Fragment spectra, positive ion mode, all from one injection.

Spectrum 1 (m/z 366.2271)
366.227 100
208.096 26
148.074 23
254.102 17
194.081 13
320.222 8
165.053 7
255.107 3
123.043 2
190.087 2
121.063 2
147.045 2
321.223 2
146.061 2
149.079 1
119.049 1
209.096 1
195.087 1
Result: C20H32NO5+; most likely C20H31NO5 as [M+H]+. No structure assigned. Likely class: Carboxylic acids and derivatives. Confidence 0.97. Retention time: 2.8 min.
Fragment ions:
- m/z 119.049 C8H7O+
- m/z 121.063 C8H9O+
- m/z 123.043 C7H7O2+
- m/z 147.045 C9H7O2+
- m/z 148.074 C9H10NO+
- m/z 165.053 C9H9O3+
- m/z 190.087 C11H12NO2+
- m/z 194.081 C10H12NO3+
- m/z 208.096 C11H14NO3+
- m/z 254.102 C12H16NO5+
- m/z 320.222 C19H30NO3+ loss of CH2O2
- m/z 366.227 C20H32NO5+ precursor

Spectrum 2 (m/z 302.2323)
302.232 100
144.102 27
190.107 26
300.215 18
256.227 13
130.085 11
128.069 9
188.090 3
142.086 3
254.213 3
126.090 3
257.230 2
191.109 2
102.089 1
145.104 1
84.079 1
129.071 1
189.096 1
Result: The ion is C16H32NO4+. Likely class: Carboxylic acids and derivatives. Confidence 0.97. Retention time: 2.9 min.
Fragment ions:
- m/z 126.090 C7H12NO+
- m/z 128.069 C6H10NO2+
- m/z 130.085 C6H12NO2+
- m/z 142.086 C7H12NO2+
- m/z 144.102 C7H14NO2+
- m/z 188.090 C8H14NO4+
- m/z 190.107 C8H16NO4+
- m/z 254.213 C15H28NO2+ loss of CH4O2
- m/z 256.227 C15H30NO2+ loss of CH2O2
- m/z 302.232 C16H32NO4+ precursor

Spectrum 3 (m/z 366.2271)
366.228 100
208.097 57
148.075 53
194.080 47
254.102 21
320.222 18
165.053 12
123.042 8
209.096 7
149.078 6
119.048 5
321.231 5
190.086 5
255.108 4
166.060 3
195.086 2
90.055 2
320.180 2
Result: C20H32NO5+; most likely C20H31NO5 as [M+H]+. No structure assigned. Likely class: Carboxylic acids and derivatives. Confidence 0.95. Retention time: 2.9 min.
Fragment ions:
- m/z 119.048 C8H7O+
- m/z 148.075 C9H10NO+
- m/z 190.086 C11H12NO2+
- m/z 194.080 C10H12NO3+
- m/z 208.097 C11H14NO3+
- m/z 254.102 C12H16NO5+
- m/z 320.222 C19H30NO3+ loss of CH2O2
- m/z 366.228 C20H32NO5+ precursor

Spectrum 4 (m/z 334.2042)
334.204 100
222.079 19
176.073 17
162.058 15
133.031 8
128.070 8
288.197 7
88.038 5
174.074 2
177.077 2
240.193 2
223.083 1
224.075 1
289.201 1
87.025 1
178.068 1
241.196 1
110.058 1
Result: C16H32NO4S+; most likely C16H31NO4S as [M+H]+. No structure assigned. Likely class: Carboxylic acids and derivatives. Confidence 0.98. Retention time: 2.9 min.
Fragment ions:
- m/z 87.025 C4H7S+
- m/z 88.038 C3H6NO2+
- m/z 128.070 C6H10NO2+
- m/z 133.031 C5H9O2S+
- m/z 162.058 C6H12NO2S+
- m/z 176.073 C7H14NO2S+
- m/z 178.068 C10H12NS+
- m/z 222.079 C8H16NO4S+
- m/z 240.193 C14H26NO2+ loss of C2H6O2S
- m/z 288.197 C15H30NO2S+ loss of CH2O2
- m/z 334.204 C16H32NO4S+ precursor

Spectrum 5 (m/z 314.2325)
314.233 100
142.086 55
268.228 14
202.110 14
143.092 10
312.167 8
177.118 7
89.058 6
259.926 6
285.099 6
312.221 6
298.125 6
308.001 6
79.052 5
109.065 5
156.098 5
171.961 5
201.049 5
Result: The ion is C17H32NO4+. Confidence 0.97. Retention time: 2.9 min.
Fragment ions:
- m/z 109.065 C7H9O+
- m/z 142.086 C7H12NO2+
- m/z 268.228 C16H30NO2+ loss of CH2O2
- m/z 314.233 C17H32NO4+ precursor

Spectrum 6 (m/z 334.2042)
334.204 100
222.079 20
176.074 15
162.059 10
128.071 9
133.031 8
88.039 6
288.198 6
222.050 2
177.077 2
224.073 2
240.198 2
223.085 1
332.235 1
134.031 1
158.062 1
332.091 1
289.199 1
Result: C16H32NO4S+; most likely C16H31NO4S as [M+H]+. No structure assigned. Likely class: Carboxylic acids and derivatives. Confidence 0.98. Retention time: 2.9 min.
Fragment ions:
- m/z 88.039 C3H6NO2+
- m/z 128.071 C6H10NO2+
- m/z 133.031 C5H9O2S+
- m/z 162.059 C6H12NO2S+
- m/z 176.074 C7H14NO2S+
- m/z 222.079 C8H16NO4S+
- m/z 288.198 C15H30NO2S+ loss of CH2O2
- m/z 334.204 C16H32NO4S+ precursor

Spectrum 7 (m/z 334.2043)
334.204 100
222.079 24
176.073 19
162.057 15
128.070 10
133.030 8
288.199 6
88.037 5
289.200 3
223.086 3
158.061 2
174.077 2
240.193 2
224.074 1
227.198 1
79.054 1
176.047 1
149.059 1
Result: C16H32NO4S+; most likely C16H31NO4S as [M+H]+. No structure assigned. Likely class: Carboxylic acids and derivatives. Confidence 0.96. Retention time: 2.9 min.
Fragment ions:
- m/z 79.054 C6H7+
- m/z 128.070 C6H10NO2+
- m/z 176.073 C7H14NO2S+
- m/z 222.079 C8H16NO4S+
- m/z 288.199 C15H30NO2S+ loss of CH2O2
- m/z 334.204 C16H32NO4S+ precursor

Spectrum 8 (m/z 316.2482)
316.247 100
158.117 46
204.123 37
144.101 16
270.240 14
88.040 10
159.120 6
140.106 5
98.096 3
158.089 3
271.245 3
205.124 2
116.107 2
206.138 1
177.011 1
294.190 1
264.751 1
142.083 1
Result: The ion is C17H34NO4+. Likely class: Carboxylic acids and derivatives. Confidence 1.00. Retention time: 3.0 min.
Fragment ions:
- m/z 88.040 C3H6NO2+
- m/z 98.096 C6H12N+
- m/z 140.106 C8H14NO+
- m/z 144.101 C7H14NO2+
- m/z 158.117 C8H16NO2+
- m/z 204.123 C9H18NO4+
- m/z 270.240 C16H32NO2+ loss of CH2O2

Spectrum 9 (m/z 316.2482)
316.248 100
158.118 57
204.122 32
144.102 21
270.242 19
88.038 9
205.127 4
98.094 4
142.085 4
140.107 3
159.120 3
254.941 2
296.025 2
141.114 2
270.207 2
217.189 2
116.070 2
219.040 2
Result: The ion is C17H34NO4+. Likely class: Carboxylic acids and derivatives. Confidence 1.00. Retention time: 3.0 min.
Fragment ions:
- m/z 88.038 C3H6NO2+
- m/z 140.107 C8H14NO+
- m/z 144.102 C7H14NO2+
- m/z 158.118 C8H16NO2+
- m/z 204.122 C9H18NO4+
- m/z 270.242 C16H32NO2+ loss of CH2O2
- m/z 316.248 C17H34NO4+ precursor

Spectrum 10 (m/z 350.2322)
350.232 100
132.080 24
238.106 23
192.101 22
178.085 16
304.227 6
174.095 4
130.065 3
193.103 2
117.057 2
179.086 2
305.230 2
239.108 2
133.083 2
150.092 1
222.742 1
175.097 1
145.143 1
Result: C20H32NO4+; most likely C20H31NO4 as [M+H]+. No structure assigned. Likely class: Carboxylic acids and derivatives. Confidence 0.98. Retention time: 3.1 min.
Structure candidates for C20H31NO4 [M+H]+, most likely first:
- 0.16 CCCCC(CC)COC(=O)CCNC(Cc1ccccc1)C(=O)O (in silico)
- 0.84 something else
Fragment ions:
- m/z 130.065 C9H8N+
- m/z 132.080 C9H10N+
- m/z 150.092 C9H12NO+
- m/z 178.085 C10H12NO2+
- m/z 192.101 C11H14NO2+
- m/z 238.106 C12H16NO4+
- m/z 304.227 C19H30NO2+ loss of CH2O2
- m/z 350.232 C20H32NO4+ precursor

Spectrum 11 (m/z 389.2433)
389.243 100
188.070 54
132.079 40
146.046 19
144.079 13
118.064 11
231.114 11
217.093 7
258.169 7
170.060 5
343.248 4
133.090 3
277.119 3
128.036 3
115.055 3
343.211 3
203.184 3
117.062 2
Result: C22H33N2O4+; most likely C22H32N2O4 as [M+H]+. No structure assigned. Likely class: Carboxylic acids and derivatives. Confidence 0.93. Retention time: 3.1 min.
Structure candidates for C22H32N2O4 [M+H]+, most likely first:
- 0.09 CCCCCCCCOC(=O)CCNC(Cc1c[nH]c2ccccc12)C(=O)O (in silico)
- 0.08 CCCCC(CC)COC(=O)CCNC(Cc1c[nH]c2ccccc12)C(=O)O (in silico)
- 0.83 something else
Fragment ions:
- m/z 115.055 C9H7+
- m/z 118.064 C8H8N+
- m/z 132.079 C9H10N+
- m/z 144.079 C10H10N+
- m/z 146.046 C5H8NO4+
- m/z 170.060 C11H8NO+
- m/z 188.070 C11H10NO2+
- m/z 231.114 C13H15N2O2+
- m/z 258.169 C13H24NO4+
- m/z 277.119 C14H17N2O4+
- m/z 389.243 C22H33N2O4+ precursor

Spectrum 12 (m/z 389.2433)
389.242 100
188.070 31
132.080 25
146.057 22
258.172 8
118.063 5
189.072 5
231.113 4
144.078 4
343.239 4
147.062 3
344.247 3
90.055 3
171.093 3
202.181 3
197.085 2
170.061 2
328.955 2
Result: C22H33N2O4+; most likely C22H32N2O4 as [M+H]+. No structure assigned. Likely class: Carboxylic acids and derivatives. Confidence 0.94. Retention time: 3.1 min.
Structure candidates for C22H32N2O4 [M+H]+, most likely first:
- 0.09 CCCCCCCCOC(=O)CCNC(Cc1c[nH]c2ccccc12)C(=O)O (in silico)
- 0.08 CCCCC(CC)COC(=O)CCNC(Cc1c[nH]c2ccccc12)C(=O)O (in silico)
- 0.83 something else
Fragment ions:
- m/z 90.055 C3H8NO2+
- m/z 132.080 C9H10N+
- m/z 170.061 C11H8NO+
- m/z 171.093 C11H11N2+
- m/z 188.070 C11H10NO2+
- m/z 202.181 C11H24NO2+
- m/z 231.113 C13H15N2O2+
- m/z 343.239 C21H31N2O2+ loss of CH2O2
- m/z 389.242 C22H33N2O4+ precursor

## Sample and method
Organism or sample type: Mus musculus
MS platform: maXis
Project: CalTech murine model autism study
